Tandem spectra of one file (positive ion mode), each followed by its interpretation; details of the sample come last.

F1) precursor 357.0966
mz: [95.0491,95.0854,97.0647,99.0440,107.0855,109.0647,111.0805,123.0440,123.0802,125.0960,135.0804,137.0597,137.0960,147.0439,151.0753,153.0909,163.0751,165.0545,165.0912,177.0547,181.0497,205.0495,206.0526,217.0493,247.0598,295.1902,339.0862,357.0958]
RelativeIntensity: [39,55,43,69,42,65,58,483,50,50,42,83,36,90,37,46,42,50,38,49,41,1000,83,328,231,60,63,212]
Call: Likely formula C19H16O7 ([M+H]+, ion C19H17O7+). Likely class: Flavonoids. (p = 0.98). Retention 215 s.
Peak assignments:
357.0958 C19H17O7+ precursor
339.0862 C19H15O6+ (H2O lost)
247.0598 C13H11O5+
217.0493 C12H9O4+
205.0495 C11H9O4+
181.0497 C9H9O4+
177.0547 C10H9O3+
165.0545 C9H9O3+
163.0751 C10H11O2+
147.0439 C9H7O2+
137.0597 C8H9O2+
135.0804 C9H11O+
123.0802 C8H11O+
123.0440 C7H7O2+
111.0805 C7H11O+
109.0647 C7H9O+
107.0855 C8H11+
99.0440 C5H7O2+
97.0647 C6H9O+
95.0854 C7H11+

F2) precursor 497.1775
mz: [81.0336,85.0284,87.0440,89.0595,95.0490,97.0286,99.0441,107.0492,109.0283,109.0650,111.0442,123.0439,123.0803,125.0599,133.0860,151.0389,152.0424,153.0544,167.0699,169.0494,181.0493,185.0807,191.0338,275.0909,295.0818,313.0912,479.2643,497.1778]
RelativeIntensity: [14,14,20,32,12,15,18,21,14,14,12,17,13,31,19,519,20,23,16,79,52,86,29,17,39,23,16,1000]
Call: Likely formula C25H30O9 ([M+Na]+, ion C25H30NaO9+). Another ion of the same compound would help confirm this. (p = 0.92). Retention 220 s.
Peak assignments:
497.1778 C25H30NaO9+ precursor
313.0912 C14H17O8+
295.0818 C14H15O7+
191.0338 C10H7O4+
185.0807 C9H13O4+
181.0493 C9H9O4+
169.0494 C8H9O4+
153.0544 C8H9O3+
151.0389 C8H7O3+
125.0599 C7H9O2+
89.0595 C4H9O2+

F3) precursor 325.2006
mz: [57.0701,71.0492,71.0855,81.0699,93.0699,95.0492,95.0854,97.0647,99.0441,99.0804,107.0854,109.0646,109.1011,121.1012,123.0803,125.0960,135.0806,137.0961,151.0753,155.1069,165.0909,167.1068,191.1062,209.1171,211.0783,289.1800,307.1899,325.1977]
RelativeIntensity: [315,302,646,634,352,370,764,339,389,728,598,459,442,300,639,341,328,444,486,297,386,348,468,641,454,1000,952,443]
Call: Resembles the [M+H-H2O]+ spectrum of FA 18:3;O2 (m/z 293.2111); the precursor differs by +O2. 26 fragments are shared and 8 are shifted. That gives C18H29O5+. Treat the relationship as a lead only. Retention 318 s.
Peak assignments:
325.1977 C18H29O5+ precursor
307.1899 C18H27O4+ (H2O lost)
209.1171 C12H17O3+
191.1062 C12H15O2+
167.1068 C10H15O2+
165.0909 C10H13O2+
155.1069 C9H15O2+
151.0753 C9H11O2+
137.0961 C9H13O+
135.0806 C9H11O+
123.0803 C8H11O+
121.1012 C9H13+
109.1011 C8H13+
109.0646 C7H9O+
107.0854 C8H11+
99.0441 C5H7O2+
97.0647 C6H9O+
95.0854 C7H11+
95.0492 C6H7O+
93.0699 C7H9+
81.0699 C6H9+
71.0492 C4H7O+

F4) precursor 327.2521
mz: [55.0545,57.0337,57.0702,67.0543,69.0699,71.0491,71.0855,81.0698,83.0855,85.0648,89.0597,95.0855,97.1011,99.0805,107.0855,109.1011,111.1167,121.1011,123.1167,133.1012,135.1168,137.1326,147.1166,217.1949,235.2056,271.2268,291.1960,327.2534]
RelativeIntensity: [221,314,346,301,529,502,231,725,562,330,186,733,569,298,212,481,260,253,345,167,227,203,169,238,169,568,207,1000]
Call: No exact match. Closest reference: MG 16:1 ([M+H-H2O]+ 311.2581), shifted by +15.9949 (+O). (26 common, 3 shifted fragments) Ion formula C19H35O4+. Probably an extra oxygen (hydroxylated or oxidized form); the site is not known. The scaffold is a hypothesis. Retention 365 s.
Peak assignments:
327.2534 C19H35O4+ precursor
235.2056 C16H27O+ (C3H8O3 lost)
137.1326 C10H17+
135.1168 C10H15+
123.1167 C9H15+
121.1011 C9H13+
111.1167 C8H15+
109.1011 C8H13+
107.0855 C8H11+
99.0805 C6H11O+
97.1011 C7H13+
95.0855 C7H11+
85.0648 C5H9O+
83.0855 C6H11+
81.0698 C6H9+
71.0855 C5H11+
71.0491 C4H7O+
69.0699 C5H9+
67.0543 C5H7+
57.0702 C4H9+
57.0337 C3H5O+
55.0545 C4H7+

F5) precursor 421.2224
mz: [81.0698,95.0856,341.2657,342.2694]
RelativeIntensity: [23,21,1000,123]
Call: Likely formula C18H38O7S ([M+Na]+, ion C18H38NaO7S+). (p = 0.94). Retention 401 s.
Peak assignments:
341.2657 C18H38NaO4+ (SO3 lost)
Ranked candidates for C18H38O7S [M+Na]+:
2-[2-(2-dodecoxyethoxy)ethoxy]ethyl hydrogen sulfate, CCCCCCCCCCCCOCCOCCOCCOS(=O)(=O)O: 0.28
other: 0.72

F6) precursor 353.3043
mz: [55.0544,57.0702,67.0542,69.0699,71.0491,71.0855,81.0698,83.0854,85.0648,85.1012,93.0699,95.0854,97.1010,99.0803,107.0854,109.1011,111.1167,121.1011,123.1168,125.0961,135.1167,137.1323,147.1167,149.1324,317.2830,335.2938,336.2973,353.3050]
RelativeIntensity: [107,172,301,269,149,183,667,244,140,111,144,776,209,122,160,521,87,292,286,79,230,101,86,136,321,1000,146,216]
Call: Composition C22H41O3+; not identified further. (p = 0.99). Retention 425 s.
Peak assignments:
353.3050 C22H41O3+ precursor
335.2938 C22H39O2+ (H2O lost)
317.2830 C22H37O+ (2 H2O lost)
149.1324 C11H17+
147.1167 C11H15+
137.1323 C10H17+
135.1167 C10H15+
123.1168 C9H15+
121.1011 C9H13+
111.1167 C8H15+
109.1011 C8H13+
107.0854 C8H11+
99.0803 C6H11O+
97.1010 C7H13+
95.0854 C7H11+
93.0699 C7H9+
85.1012 C6H13+
85.0648 C5H9O+
83.0854 C6H11+
81.0698 C6H9+
71.0855 C5H11+
71.0491 C4H7O+
69.0699 C5H9+
67.0542 C5H7+
57.0702 C4H9+
55.0544 C4H7+

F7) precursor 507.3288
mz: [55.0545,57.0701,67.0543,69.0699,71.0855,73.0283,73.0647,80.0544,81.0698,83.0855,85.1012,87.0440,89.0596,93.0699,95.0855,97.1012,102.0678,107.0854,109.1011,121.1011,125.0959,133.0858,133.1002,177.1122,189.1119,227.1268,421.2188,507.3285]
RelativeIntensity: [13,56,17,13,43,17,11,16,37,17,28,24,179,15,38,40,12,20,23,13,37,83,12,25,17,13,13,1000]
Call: Likely formula C27H48O7 ([M+Na]+, ion C27H48NaO7+). (p = 0.94). Retention 426 s.
Peak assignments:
507.3285 C27H48NaO7+ precursor
421.2188 C21H34NaO7+ (C6H14 lost)
227.1268 C12H19O4+
189.1119 C9H17O4+
133.1002 C10H13+
121.1011 C9H13+
109.1011 C8H13+
107.0854 C8H11+
97.1012 C7H13+
95.0855 C7H11+
93.0699 C7H9+
87.0440 C4H7O2+
85.1012 C6H13+
83.0855 C6H11+
81.0698 C6H9+
73.0647 C4H9O+
73.0283 C3H5O2+
71.0855 C5H11+
69.0699 C5H9+
67.0543 C5H7+
57.0701 C4H9+
55.0545 C4H7+
Ranked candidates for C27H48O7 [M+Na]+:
CCCCCCC(C)(C)c1ccc(OCCOCCOCCOCCOCCOCCO)cc1: 0.35
CCCCCCCCCc1ccc(OCCOCCOCCOCCOCCOCCO)cc1: 0.06
other: 0.59

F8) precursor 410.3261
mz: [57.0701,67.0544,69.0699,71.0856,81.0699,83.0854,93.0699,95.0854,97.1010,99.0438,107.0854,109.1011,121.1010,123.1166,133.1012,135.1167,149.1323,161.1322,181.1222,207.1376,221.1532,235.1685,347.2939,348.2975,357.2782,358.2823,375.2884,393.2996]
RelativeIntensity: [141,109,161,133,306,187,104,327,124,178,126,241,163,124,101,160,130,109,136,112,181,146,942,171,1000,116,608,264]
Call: Likely formula C24H40O4 ([M+NH4]+, ion C24H44NO4+). (p = 0.99). Retention 467 s.
Peak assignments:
393.2996 C24H41O4+ (NH3 lost)
375.2884 C24H39O3+ (H2O + NH3 lost)
357.2782 C24H37O2+ (2 H2O + NH3 lost)
347.2939 C23H39O2+ (CH5NO2 lost)
235.1685 C15H23O2+
221.1532 C14H21O2+
207.1376 C13H19O2+
181.1222 C11H17O2+
161.1322 C12H17+
149.1323 C11H17+
135.1167 C10H15+
133.1012 C10H13+
123.1166 C9H15+
121.1010 C9H13+
109.1011 C8H13+
107.0854 C8H11+
99.0438 C5H7O2+
97.1010 C7H13+
95.0854 C7H11+
93.0699 C7H9+
83.0854 C6H11+
81.0699 C6H9+
71.0856 C5H11+
69.0699 C5H9+
67.0544 C5H7+
57.0701 C4H9+

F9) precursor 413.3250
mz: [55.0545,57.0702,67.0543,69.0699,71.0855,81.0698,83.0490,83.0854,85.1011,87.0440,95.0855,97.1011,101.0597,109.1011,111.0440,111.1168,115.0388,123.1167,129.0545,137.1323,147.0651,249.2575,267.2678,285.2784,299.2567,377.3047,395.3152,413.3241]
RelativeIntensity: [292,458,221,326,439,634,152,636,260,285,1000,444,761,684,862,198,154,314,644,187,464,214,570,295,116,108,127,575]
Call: C24H45O5+ fits the precursor and fragments; [M+H]+ of C24H44O5. Structure not assigned. Retention 475 s.
Peak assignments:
413.3241 C24H45O5+ precursor
395.3152 C24H43O4+ (H2O lost)
377.3047 C24H41O3+ (2 H2O lost)
285.2784 C18H37O2+
267.2678 C18H35O+
249.2575 C18H33+
147.0651 C6H11O4+
137.1323 C10H17+
129.0545 C6H9O3+
123.1167 C9H15+
115.0388 C5H7O3+
111.1168 C8H15+
111.0440 C6H7O2+
109.1011 C8H13+
101.0597 C5H9O2+
97.1011 C7H13+
95.0855 C7H11+
87.0440 C4H7O2+
85.1011 C6H13+
83.0854 C6H11+
83.0490 C5H7O+
81.0698 C6H9+
71.0855 C5H11+
69.0699 C5H9+
67.0543 C5H7+
57.0702 C4H9+
55.0545 C4H7+

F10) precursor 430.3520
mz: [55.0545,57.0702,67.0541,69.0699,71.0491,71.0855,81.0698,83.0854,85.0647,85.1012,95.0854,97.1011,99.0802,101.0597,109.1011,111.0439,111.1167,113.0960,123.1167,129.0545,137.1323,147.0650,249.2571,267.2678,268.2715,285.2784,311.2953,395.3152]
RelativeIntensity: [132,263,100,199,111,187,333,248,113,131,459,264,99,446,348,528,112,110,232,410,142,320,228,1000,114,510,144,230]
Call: Likely formula C24H44O5 ([M+NH4]+, ion C24H48NO5+). (p = 0.97). Retention 478 s.
Peak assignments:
395.3152 C24H43O4+ (H2O + NH3 lost)
285.2784 C18H37O2+
267.2678 C18H35O+
249.2571 C18H33+
147.0650 C6H11O4+
137.1323 C10H17+
129.0545 C6H9O3+
123.1167 C9H15+
113.0960 C7H13O+
111.1167 C8H15+
111.0439 C6H7O2+
109.1011 C8H13+
101.0597 C5H9O2+
99.0802 C6H11O+
97.1011 C7H13+
95.0854 C7H11+
85.1012 C6H13+
85.0647 C5H9O+
83.0854 C6H11+
81.0698 C6H9+
71.0855 C5H11+
71.0491 C4H7O+
69.0699 C5H9+
67.0541 C5H7+
57.0702 C4H9+
55.0545 C4H7+

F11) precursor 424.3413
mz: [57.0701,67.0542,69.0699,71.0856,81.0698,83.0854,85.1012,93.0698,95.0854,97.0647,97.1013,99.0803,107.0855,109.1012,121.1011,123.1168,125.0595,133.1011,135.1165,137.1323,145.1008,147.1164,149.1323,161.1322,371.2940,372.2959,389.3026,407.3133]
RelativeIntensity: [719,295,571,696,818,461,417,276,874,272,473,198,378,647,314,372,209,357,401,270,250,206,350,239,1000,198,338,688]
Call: Composition C25H46NO4+; not identified further. (p = 1.00). Retention 480 s.
Peak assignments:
371.2940 C25H39O2+ (2 H2O + NH3 lost)
161.1322 C12H17+
149.1323 C11H17+
147.1164 C11H15+
145.1008 C11H13+
137.1323 C10H17+
135.1165 C10H15+
133.1011 C10H13+
125.0595 C7H9O2+
123.1168 C9H15+
121.1011 C9H13+
109.1012 C8H13+
107.0855 C8H11+
99.0803 C6H11O+
97.1013 C7H13+
97.0647 C6H9O+
95.0854 C7H11+
93.0698 C7H9+
85.1012 C6H13+
83.0854 C6H11+
81.0698 C6H9+
71.0856 C5H11+
69.0699 C5H9+
67.0542 C5H7+
57.0701 C4H9+

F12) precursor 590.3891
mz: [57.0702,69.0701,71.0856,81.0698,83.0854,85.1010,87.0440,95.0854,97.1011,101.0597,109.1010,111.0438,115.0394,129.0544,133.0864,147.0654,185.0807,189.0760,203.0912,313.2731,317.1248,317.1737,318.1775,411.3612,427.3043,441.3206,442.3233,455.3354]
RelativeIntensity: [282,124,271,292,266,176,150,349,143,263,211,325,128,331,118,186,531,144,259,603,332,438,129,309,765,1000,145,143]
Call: Composition C30H56NO10+; not identified further. (p = 0.93). Retention 487 s.
Peak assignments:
455.3354 C26H47O6+
441.3206 C25H45O6+
427.3043 C24H43O6+
411.3612 C29H47O+
317.1737 C19H25O4+
317.1248 C17H19NO5+•
313.2731 C19H37O3+
203.0912 C9H15O5+
189.0760 C8H13O5+
185.0807 C9H13O4+
147.0654 C6H11O4+
133.0864 C6H13O3+
129.0544 C6H9O3+
115.0394 C5H7O3+
111.0438 C6H7O2+
109.1010 C8H13+
101.0597 C5H9O2+
97.1011 C7H13+
95.0854 C7H11+
87.0440 C4H7O2+
85.1010 C6H13+
83.0854 C6H11+
81.0698 C6H9+
71.0856 C5H11+
69.0701 C5H9+
57.0702 C4H9+

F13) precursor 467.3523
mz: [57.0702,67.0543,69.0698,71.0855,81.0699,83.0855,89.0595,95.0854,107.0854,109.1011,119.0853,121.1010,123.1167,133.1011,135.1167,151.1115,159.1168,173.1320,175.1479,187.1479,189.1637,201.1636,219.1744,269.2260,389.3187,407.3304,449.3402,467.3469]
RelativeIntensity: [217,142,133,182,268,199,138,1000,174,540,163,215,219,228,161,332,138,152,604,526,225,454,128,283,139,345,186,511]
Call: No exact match. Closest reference: Katonic acid methyl ester, COC(=O)C1(C)CCC2(C)CCC3(C)C(=CCC4C5(C)CCC(O)C(C)(C)C5CCC43C)C2C1 ([M+H-H2O]+ 453.3727), shifted by +13.9793 (+O -H2). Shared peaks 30, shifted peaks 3. Ion formula C31H47O3+. The scaffold is a hypothesis. Retention 524 s.
Peak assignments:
467.3469 C31H47O3+ precursor
407.3304 C29H43O+ (C2H4O2 lost)
219.1744 C15H23O+
201.1636 C15H21+
189.1637 C14H21+
187.1479 C14H19+
175.1479 C13H19+
173.1320 C13H17+
159.1168 C12H15+
151.1115 C10H15O+
135.1167 C10H15+
133.1011 C10H13+
123.1167 C9H15+
121.1010 C9H13+
119.0853 C9H11+
109.1011 C8H13+
107.0854 C8H11+
95.0854 C7H11+
83.0855 C6H11+
81.0699 C6H9+
69.0698 C5H9+
67.0543 C5H7+
57.0702 C4H9+

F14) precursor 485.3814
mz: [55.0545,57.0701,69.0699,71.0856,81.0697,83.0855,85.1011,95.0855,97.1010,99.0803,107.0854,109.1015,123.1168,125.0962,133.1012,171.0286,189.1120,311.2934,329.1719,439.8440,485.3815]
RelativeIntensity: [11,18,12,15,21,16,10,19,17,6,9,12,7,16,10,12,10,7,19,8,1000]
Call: Likely formula C26H54O6 ([M+Na]+, ion C26H54NaO6+). Likely class: Organooxygen compounds. Another ion of the same compound would help confirm this. (p = 0.91). Retention 527 s.
Peak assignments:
485.3815 C26H54NaO6+ precursor
311.2934 C20H39O2+
189.1120 C9H17O4+
133.1012 C10H13+
123.1168 C9H15+
109.1015 C8H13+
107.0854 C8H11+
99.0803 C6H11O+
97.1010 C7H13+
95.0855 C7H11+
85.1011 C6H13+
83.0855 C6H11+
81.0697 C6H9+
71.0856 C5H11+
69.0699 C5H9+
57.0701 C4H9+
55.0545 C4H7+

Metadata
Source given for the study: built environment
MS platform: Q Exactive
Study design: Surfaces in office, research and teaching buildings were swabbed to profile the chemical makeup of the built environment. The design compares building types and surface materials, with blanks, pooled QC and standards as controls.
Extract: 50% ethanol
Surface location: buildingMap
Setting: research building
Material: plastic surface swab
Method: C18 positive ESI Q Exactive Plus
Project: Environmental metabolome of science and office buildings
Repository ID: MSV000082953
